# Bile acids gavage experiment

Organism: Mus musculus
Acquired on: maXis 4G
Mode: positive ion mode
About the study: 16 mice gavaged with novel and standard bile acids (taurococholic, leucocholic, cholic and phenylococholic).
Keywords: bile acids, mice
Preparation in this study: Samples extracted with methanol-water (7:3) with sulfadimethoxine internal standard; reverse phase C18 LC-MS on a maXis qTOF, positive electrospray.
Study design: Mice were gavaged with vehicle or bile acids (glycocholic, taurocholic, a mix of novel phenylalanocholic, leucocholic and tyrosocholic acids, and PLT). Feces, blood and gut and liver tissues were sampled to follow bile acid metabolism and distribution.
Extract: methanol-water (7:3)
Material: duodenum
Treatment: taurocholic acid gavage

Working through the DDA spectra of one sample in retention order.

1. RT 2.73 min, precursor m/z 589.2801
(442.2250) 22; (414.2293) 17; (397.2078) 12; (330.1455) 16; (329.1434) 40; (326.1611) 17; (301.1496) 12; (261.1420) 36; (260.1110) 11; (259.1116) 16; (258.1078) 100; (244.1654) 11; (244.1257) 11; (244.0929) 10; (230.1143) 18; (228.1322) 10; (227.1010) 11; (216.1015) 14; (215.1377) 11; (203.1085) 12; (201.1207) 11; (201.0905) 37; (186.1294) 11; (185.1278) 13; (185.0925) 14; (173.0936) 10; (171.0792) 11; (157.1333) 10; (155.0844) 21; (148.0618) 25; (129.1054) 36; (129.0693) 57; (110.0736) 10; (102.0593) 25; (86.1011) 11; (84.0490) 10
Likely formula C24H40N6O11 ([M+H]+, ion C24H41N6O11+).
Assigned peaks: m/z 414.2293 C22H30N4O4+•; m/z 397.2078 C17H33O10+; m/z 329.1434 C8H21N6O8+; m/z 326.1611 C16H24NO6+; m/z 301.1496 C11H25O9+; m/z 244.1257 C5H18N5O6+; m/z 244.0929 C9H14N3O5+; m/z 230.1143 C9H16N3O4+; m/z 228.1322 C5H18N5O5+; m/z 216.1015 C11H12N4O+•; m/z 201.0905 C11H11N3O+•; m/z 186.1294 C13H16N+; m/z 185.0925 C8H13N2O3+; m/z 173.0936 C7H13N2O3+; m/z 171.0792 C10H9N3+•; m/z 157.1333 C8H17N2O+

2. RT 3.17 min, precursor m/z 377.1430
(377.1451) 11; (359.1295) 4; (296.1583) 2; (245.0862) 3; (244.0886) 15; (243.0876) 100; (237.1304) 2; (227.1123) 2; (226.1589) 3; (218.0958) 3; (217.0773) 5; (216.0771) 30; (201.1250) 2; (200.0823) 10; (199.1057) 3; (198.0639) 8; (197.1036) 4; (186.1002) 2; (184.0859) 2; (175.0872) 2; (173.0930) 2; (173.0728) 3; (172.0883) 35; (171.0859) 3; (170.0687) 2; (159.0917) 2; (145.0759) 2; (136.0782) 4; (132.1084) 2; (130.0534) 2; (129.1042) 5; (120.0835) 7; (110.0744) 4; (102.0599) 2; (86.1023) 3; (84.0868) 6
[M+H]+ of C17H20N4O6. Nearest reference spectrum Riboflavin, Cc1cc2nc3c(=O)[nH]c(=O)nc-3n(CC(O)C(O)C(O)CO)c2cc1C; the fit is partial, so an isomer is as likely. (Organoheterocyclic compounds > Pteridines and derivatives).
Assigned peaks: m/z 377.1451 C17H21N4O6+ precursor; m/z 217.0773 C15H9N2+; m/z 216.0771 C11H10N3O2+; m/z 200.0823 C11H10N3O+; m/z 172.0883 C10H10N3+; m/z 145.0759 C9H9N2+

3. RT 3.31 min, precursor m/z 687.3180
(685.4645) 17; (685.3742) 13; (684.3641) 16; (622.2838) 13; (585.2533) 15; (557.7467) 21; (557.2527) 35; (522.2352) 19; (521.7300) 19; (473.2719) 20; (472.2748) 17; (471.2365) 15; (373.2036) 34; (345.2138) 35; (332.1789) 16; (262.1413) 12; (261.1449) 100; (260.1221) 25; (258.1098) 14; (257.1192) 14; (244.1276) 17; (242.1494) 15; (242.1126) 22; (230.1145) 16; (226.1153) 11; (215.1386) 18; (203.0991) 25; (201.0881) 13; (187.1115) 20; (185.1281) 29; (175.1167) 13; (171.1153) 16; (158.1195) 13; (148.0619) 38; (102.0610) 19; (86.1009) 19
Best formula C36H40F2N8O4 as [M+H]+; not identified further.
Assigned peaks: m/z 345.2138 C21H27F2N2+; m/z 260.1221 C11H16F2N3O2+; m/z 230.1145 C9H16N3O4+; m/z 226.1153 C11H14F2N3+

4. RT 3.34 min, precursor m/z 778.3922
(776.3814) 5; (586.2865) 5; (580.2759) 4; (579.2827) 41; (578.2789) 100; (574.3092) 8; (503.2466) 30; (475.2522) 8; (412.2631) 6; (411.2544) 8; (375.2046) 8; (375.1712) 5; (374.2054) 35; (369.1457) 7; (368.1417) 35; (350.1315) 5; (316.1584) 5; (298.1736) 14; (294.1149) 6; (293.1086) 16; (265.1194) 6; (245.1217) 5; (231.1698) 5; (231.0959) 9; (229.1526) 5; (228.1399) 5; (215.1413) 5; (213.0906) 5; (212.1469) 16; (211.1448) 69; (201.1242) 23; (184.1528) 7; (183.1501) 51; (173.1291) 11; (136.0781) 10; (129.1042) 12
Likely formula C36H55N7O12 ([M+H]+, ion C36H56N7O12+). Likely class: Polypeptides.
Assigned peaks: m/z 503.2466 C20H35N6O9+; m/z 375.2046 C19H27N4O4+; m/z 375.1712 C23H23N2O3+; m/z 374.2054 C15H28N5O6+; m/z 316.1584 C7H22N7O7+; m/z 298.1736 C9H24N5O6+; m/z 293.1086 C21H13N2+; m/z 228.1399 C15H18NO+; m/z 211.1448 C11H19N2O2+; m/z 201.1242 C9H17N2O3+; m/z 183.1501 C10H19N2O+; m/z 173.1291 C8H17N2O2+

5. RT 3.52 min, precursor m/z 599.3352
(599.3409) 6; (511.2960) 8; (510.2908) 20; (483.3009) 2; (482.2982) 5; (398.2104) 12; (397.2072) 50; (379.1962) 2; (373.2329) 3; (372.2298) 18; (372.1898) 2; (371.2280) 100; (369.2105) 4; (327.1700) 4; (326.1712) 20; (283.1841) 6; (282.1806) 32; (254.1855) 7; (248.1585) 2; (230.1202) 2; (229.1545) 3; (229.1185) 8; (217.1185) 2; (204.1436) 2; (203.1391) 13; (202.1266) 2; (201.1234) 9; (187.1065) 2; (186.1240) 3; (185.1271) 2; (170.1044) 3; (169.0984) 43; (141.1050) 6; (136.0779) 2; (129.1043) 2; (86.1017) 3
Likely formula C27H46N6O9 ([M+H]+, ion C27H47N6O9+). Likely class: Polypeptides.
Assigned peaks: m/z 599.3409 C27H47N6O9+ precursor; m/z 482.2982 C23H40N5O6+; m/z 369.2105 C12H29N6O7+; m/z 229.1185 C10H17N2O4+; m/z 203.1391 C9H19N2O3+; m/z 201.1234 C9H17N2O3+; m/z 169.0984 C8H13N2O2+
